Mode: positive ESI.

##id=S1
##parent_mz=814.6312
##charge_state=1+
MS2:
184.0736  100 [C5H15NO4P+] | 104.1105  6 | 631.5529  3 | 124.9970  2 | 185.0718  2
186.0781  1 | 185.0802  1
Result: phosphatidylcholine; PC 38:2; C46H88NO8P; [M+H]+. Only the total of carbons and double bonds is known. RT 308 s. Energy setting: 20.

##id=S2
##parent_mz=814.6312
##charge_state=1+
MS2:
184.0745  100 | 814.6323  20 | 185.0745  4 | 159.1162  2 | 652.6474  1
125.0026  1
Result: PC 38:2, C46H88NO8P, [M+H]+; phosphatidylcholine by its class-specific fragments. Only the total of carbons and double bonds is known. RT 309 s. Energy setting: 20.

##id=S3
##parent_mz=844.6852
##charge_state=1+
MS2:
664.6246  100 [C42H82NO4+ (C6H12O6 lost)] | 682.6341  99 [C42H84NO5+ (C6H10O5 lost)] | 665.6154  51 | 683.6321  38 [C46H83O3+ (C2H11NO7 lost)] | 280.2651  24 [C18H34NO+]
659.5980  20 | 262.2549  20 | 646.6106  19 [C42H80NO3+ (C6H14O7 lost)] | 683.6630  14 | 298.2785  13
262.2395  12 | 665.5852  11 [C45H77O3+ (C3H17NO7 lost)] | 263.2250  11 [C17H29NO+•] | 665.6534  9 | 384.3709  7
647.6213  7 | 263.2471  7 | 684.6587  6 | 666.6228  6 | 684.6296  4 [C45H82NO3+ (C3H12O7 lost)]
660.6142  4 | 384.3871  4 | 281.2511  4 | 660.5878  4 | 844.6790  4 [C48H94NO10+ precursor]
264.2357  4 | 647.5966  3 | 281.2749  3 | 250.2510  2 | 666.6630  2
646.6498  2 | 316.2623  2 | 826.6724  2 | 245.2322  2 | 648.6351  2
628.5958  2
Result: C48H94NO10+; most likely C48H93NO10 as [M+H]+. No structure assigned. RT 316 s. Energy setting: 20.

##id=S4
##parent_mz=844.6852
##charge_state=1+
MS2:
682.6329  100 [C42H84NO5+ (C6H10O5 lost)] | 664.6246  66 [C42H82NO4+ (C6H12O6 lost)] | 683.6326  43 [C46H83O3+ (C2H11NO7 lost)] | 665.6235  41 [C46H81O2+ (C2H13NO8 lost)] | 280.2656  20
659.5919  14 | 262.2554  11 | 262.2436  9 | 646.6121  9 [C42H80NO3+ (C6H14O7 lost)] | 684.6371  8
666.6387  6 [C42H84NO4+ (C6H10O6 lost)] | 454.4333  5 | 666.6058  5 [C41H80NO5+ (C7H14O5 lost)] | 298.2784  5 | 660.6082  4
647.6310  4 | 245.2249  4 | 298.2657  3 | 263.2518  3 | 263.2349  3
299.2464  3 | 246.2304  3 | 281.2723  3 | 646.6447  2 | 628.5881  2
661.5706  2 | 647.6027  2 | 826.6767  2 | 281.2529  2 | 683.1173  2
844.6786  2 [C48H94NO10+ precursor] | 384.3841  2 | 426.3899  2 | 661.6238  2 | 233.2243  1
280.2337  1
Result: C48H94NO10+; most likely C48H93NO10 as [M+H]+. No structure assigned. RT 317 s. Energy setting: 20.

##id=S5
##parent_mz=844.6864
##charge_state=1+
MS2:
664.6207  100 [C42H82NO4+ (C6H12O6 lost)] | 682.6389  81 | 665.6314  61 | 683.6406  57 | 682.6125  32 [C45H80NO3+ (C3H14O7 lost)]
659.5952  31 | 660.6021  22 [C43H80O4+•] | 280.2647  21 [C18H34NO+] | 646.6249  15 | 262.2527  10 [C18H32N+]
298.2734  9 [C18H36NO2+] | 666.5999  8 [C41H80NO5+ (C7H14O5 lost)] | 683.6818  7 | 263.2580  6 | 684.6483  6 [C42H86NO5+ (C6H8O5 lost)]
429.4016  6 | 647.6025  5 | 169.1762  5 | 384.3987  5 | 263.2446  5
659.5005  4 | 263.2336  4 | 646.5864  3 | 264.2204  3 | 647.6285  3
844.6881  3 [C48H94NO10+ precursor] | 133.0888  3 | 121.1099  3 | 264.2511  3 | 281.2591  3
438.9027  3 | 262.2357  3 | 163.1458  2 | 245.2176  2 | 246.2484  2
107.0876  2
Result: C48H94NO10+; most likely C48H93NO10 as [M+H]+. No structure assigned. RT 318 s. Energy setting: 20.

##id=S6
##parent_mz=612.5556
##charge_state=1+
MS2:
313.2754  100 [C19H37O3+] | 339.2906  58 [C21H39O3+] | 340.2931  36 | 577.5097  32 | 577.5413  27
314.2795  25 | 578.5251  18 | 579.5140  9 | 314.2535  6 | 340.3144  5
109.1020  5 [C8H13+] | 205.1924  5 | 437.2203  4 | 265.2466  4 | 339.2507  3
135.1230  3 | 579.5382  3 | 107.0842  3 | 121.1047  3 | 221.2179  3
111.1161  2 | 341.2849  2 | 121.1132  2 | 123.1124  2 | 125.1313  2
151.1515  2 | 504.4825  2 | 135.1136  2 | 139.0919  2 | 149.1411  2
140.1516  1 | 163.1420  1 | 175.1486  1 | 109.1105  1 | 137.1355  1
195.1772  1
Result: Composition C37H74NO5+; not identified further. Class: Glycerolipids. RT 322 s. Energy setting: 20.

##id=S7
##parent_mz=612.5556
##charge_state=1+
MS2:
313.2759  100 [C22H35N+•] | 577.5172  90 [C37H69O4+ (H2O + NH3 lost)] | 578.5271  50 | 339.2821  42 | 339.3002  37
340.2989  20 | 313.2595  19 | 314.2765  17 | 340.2880  13 | 109.1059  8
163.1454  8 | 579.5169  6 | 131.1098  5 | 315.2808  5 | 225.1563  4
109.0982  4 | 239.2416  4 | 265.2519  4 | 137.1344  4 | 139.1226  4
154.1230  4 | 341.3005  3 | 107.0937  3 | 108.0863  3 | 135.1124  3
221.2332  3 | 281.9958  3 | 340.2701  3 | 580.5234  3 | 111.0923  2
257.2537  2 | 109.1485  2 | 350.4046  2 | 521.2298  2 | 107.0820  2
269.2291  2
Result: Composition C37H74NO5+; not identified further. RT 323 s. Energy setting: 20.

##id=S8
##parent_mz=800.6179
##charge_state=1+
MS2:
659.5980  100 [C43H79O4+ (C2H8NO4P lost)] | 660.6056  54 [C39H83NO4P+ (C6H4O4 lost)] | 661.6030  8 | 306.2828  4 | 307.2816  3
137.1327  3 | 167.1396  3 | 337.2813  2 | 655.9437  2 | 109.1045  2
338.2826  1 | 184.0645  1 | 111.1159  1 | 800.6202  1 [C45H87NO8P+ precursor] | 123.1185  1
319.2617  1
Result: Fragments are those of a phosphatidylethanolamine. Mass fits PE 40:2, C45H86NO8P, as [M+H]+. RT 330 s. Energy setting: 20.

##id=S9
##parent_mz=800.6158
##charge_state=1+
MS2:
659.5986  100 [C43H79O4+ (C2H8NO4P lost)] | 660.5983  56 | 661.6003  9 | 245.2300  4 | 123.1155  3
263.2325  3 | 307.2703  2 | 661.6329  2 | 137.1326  2 | 153.1653  1
785.0768  1 | 323.3344  1 | 305.3100  1 | 147.1061  1
Result: [M+H]+ of PE 40:2, C45H86NO8P (rule-based lipid annotation). Only the total of carbons and double bonds is known. RT 332 s. Energy setting: 20.

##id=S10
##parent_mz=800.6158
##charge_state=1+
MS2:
659.6002  100 [C43H79O4+ (C2H8NO4P lost)] | 660.6025  56 [C39H83NO4P+ (C6H4O4 lost)] | 661.6212  6 | 661.5952  5 | 800.6254  5 [C45H87NO8P+ precursor]
659.4770  2 | 263.2347  2 | 137.1248  1 | 306.2715  1 | 137.1378  1
136.1221  1
Result: Level 3: PE 40:2 | C45H86NO8P | [M+H]+. RT 333 s. Energy setting: 20.

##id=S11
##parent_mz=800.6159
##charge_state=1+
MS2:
659.5961  100 [C43H79O4+ (C2H8NO4P lost)] | 660.6051  41 [C39H83NO4P+ (C6H4O4 lost)] | 661.6020  10 | 263.2308  4 | 139.1426  4
184.0753  3 | 800.6132  2 [C45H87NO8P+ precursor] | 109.1062  2 | 661.6325  2 | 136.1294  2
337.2762  1 | 107.0849  1 | 121.1013  1 | 545.3008  1 | 310.2906  1
501.4019  1 | 151.1478  1 | 112.0806  1 | 124.1174  1 | 673.5966  1
661.5370  1 | 341.3526  1 | 659.2172  1 | 662.6165  1
Result: Level 3: PE 40:2 | C45H86NO8P | [M+H]+. RT 335 s. Energy setting: 20.

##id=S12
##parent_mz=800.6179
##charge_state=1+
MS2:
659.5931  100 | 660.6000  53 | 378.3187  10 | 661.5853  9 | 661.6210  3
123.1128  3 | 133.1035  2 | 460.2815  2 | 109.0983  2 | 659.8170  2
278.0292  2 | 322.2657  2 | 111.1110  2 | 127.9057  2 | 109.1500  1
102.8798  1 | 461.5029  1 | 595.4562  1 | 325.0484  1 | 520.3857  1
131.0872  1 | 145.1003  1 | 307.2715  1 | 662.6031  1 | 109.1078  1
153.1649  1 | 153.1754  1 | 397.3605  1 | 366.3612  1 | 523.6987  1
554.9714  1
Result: Level 3: PE 40:2 | C45H86NO8P | [M+H]+. Only the total of carbons and double bonds is known. RT 335 s. Energy setting: 20.

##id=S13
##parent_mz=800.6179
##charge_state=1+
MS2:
659.5986  100 [C43H79O4+ (C2H8NO4P lost)] | 660.6022  53 [C39H83NO4P+ (C6H4O4 lost)] | 661.5891  22 [C39H82O5P+ (C6H5NO3 lost)] | 660.5566  6 [C41H74NO5+ (C4H13O3P lost)] | 544.1029  5
133.1052  2 | 631.5866  2 | 662.7056  2 | 306.2873  2 | 660.8951  2
695.5759  2 | 477.3239  1 | 337.2747  1 | 123.0993  1 | 659.3470  1
684.5811  1 | 123.1123  1 | 183.1658  1 | 659.3214  1 | 319.2509  1
369.3271  1 | 133.0938  1 | 661.4581  1 | 137.1306  1 | 184.0692  1
586.8795  1
Result: Lipid: PE 40:2 (C45H86NO8P, [M+H]+). RT 336 s. Energy setting: 20.

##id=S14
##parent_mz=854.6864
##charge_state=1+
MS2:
395.3673  100 [C29H47+] | 397.3820  94 [C29H49+] | 396.3704  33 | 395.3534  31 [C25H47O3+] | 398.3811  21
243.2047  18 | 252.1813  18 [C11H26NO5+] | 135.1129  17 | 297.2550  16 | 175.1503  15
161.1286  15 | 159.1199  13 | 397.3404  11 | 133.0917  9 | 135.1227  8
211.1147  8 | 255.2159  8 | 289.2957  8 | 258.2307  7 | 229.1877  7
261.2671  7 | 123.1196  7 | 813.5511  6 | 821.6205  6 | 671.5989  6 [C44H79O4+ (C9H13NO3 lost)]
121.1024  6 | 173.1255  6 | 407.2637  6 | 398.4011  6 [C25H52NO2+] | 301.2574  5
109.0982  5 | 165.1558  5 | 177.1618  5 | 173.1365  5 | 184.0781  5
315.2876  5
Result: [M+NH4]+ of C53H88O7: CCCCCC=CCC=CCCCCCCCC(=O)OCC1OC(OC2CCC3(C)C(=CCC4C3CCC3(C)C(C(C)C=CC(CC)C(C)C)CCC43)C2)C(O)C(O)C1O, or an isomer much like it. RT 336 s. Energy setting: 20.

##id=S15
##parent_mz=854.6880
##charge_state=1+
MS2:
397.3820  100 [C29H49+] | 395.3677  50 [C29H47+] | 398.3902  21 [C29H50+•] | 297.2520  15 | 149.1294  12
189.1655  12 | 398.3746  10 | 396.3811  10 | 135.1132  8 | 215.1801  8 [C16H23+]
396.3636  8 [C28H46N+] | 177.1491  7 [C9H21O3+] | 147.1179  7 | 135.1205  6 | 257.2260  6 [C19H29+]
161.1355  5 | 395.3340  5 | 161.1273  5 | 175.1432  5 | 184.0733  5
159.1154  5 | 255.2086  5 | 203.1749  4 | 133.1038  4 | 109.0992  3
173.1318  3 | 219.1803  3 | 854.7003  3 | 207.2082  3 | 179.1781  3
189.1562  3 | 285.2882  3 | 151.1452  3 | 201.1598  2 | 256.2204  2
423.2706  2
Result: C53H92NO7+; most likely C53H88O7 as [M+NH4]+. No structure assigned. RT 337 s. Energy setting: 20.
Possible structures for C53H88O7 [M+NH4]+ (probability): CCCCCC=CCC=CCC=CCCCCC(=O)OCC1OC(OC2CCC3(C)C(=CCC4C3CCC3(C)C(C(C)CCC(CC)C(C)C)CCC43)C2)C(O)C(O)C1O (in silico): 0.15; not listed: 0.85

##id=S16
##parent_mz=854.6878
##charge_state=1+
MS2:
397.3822  100 [C29H49+] | 395.3667  46 [C29H47+] | 398.3873  36 | 161.1313  17 | 396.3647  15 [C28H46N+]
297.2569  11 [C22H33+] | 147.1158  8 | 175.1523  7 | 257.2253  7 [C19H29+] | 203.1772  7
255.2094  6 [C19H27+] | 135.1176  6 [C10H15+] | 243.2122  6 | 189.1637  5 [C14H21+] | 109.0989  5
299.2323  5 | 261.2548  5 | 184.0756  4 [C12H10NO+] | 407.2812  4 | 201.1655  4
162.1339  4 | 287.2680  4 | 175.1367  3 | 149.1278  3 | 371.2533  3
121.1023  3 | 399.4040  3 | 298.2627  3 | 159.1156  3 | 107.0893  2
425.2903  2 | 145.0994  2 | 184.0661  2 | 137.1281  2 | 269.2263  2
215.1588  2
Result: C53H92NO7+; most likely C53H88O7 as [M+NH4]+. No structure assigned. RT 338 s. Energy setting: 20.
Possible structures for C53H88O7 [M+NH4]+ (probability): CCCCCC=CCC=CCC=CCCCCC(=O)OCC1OC(OC2CCC3(C)C(=CCC4C3CCC3(C)C(C(C)CCC(CC)C(C)C)CCC43)C2)C(O)C(O)C1O (in silico): 0.15; not listed: 0.85

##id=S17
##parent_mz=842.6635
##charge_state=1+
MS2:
184.0725  100 [C5H15NO4P+] | 842.6631  27 [C48H93NO8P+ precursor] | 659.6022  11 | 185.0778  3 | 657.5832  3
660.6249  2 | 258.0999  2 | 184.0494  2 | 133.1059  1 | 124.1299  1
823.6888  1 | 205.1888  1
Result: [M+H]+ of PC 40:2, C48H92NO8P (rule-based lipid annotation). RT 342 s. Energy setting: 20.

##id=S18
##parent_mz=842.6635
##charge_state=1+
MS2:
184.0724  100 [C5H15NO4P+] | 842.6652  32 [C48H93NO8P+ precursor] | 659.5928  10 | 185.0744  7 | 383.3603  7
185.0653  4 | 660.6014  2 | 135.1142  1 | 657.5805  1 | 397.3863  1
782.5446  1
Result: [M+H]+ of PC 40:2, C48H92NO8P (rule-based lipid annotation). Sum composition; the individual chains are not resolved. RT 343 s. Energy setting: 20.

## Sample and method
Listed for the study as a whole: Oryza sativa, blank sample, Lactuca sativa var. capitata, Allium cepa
MS platform: Waters Xevo G2 Q-Tof
This injection: tissue: leaf, stem; organism: Allium ampeloprasum; growth med: soil (promix and vermiculite)
Data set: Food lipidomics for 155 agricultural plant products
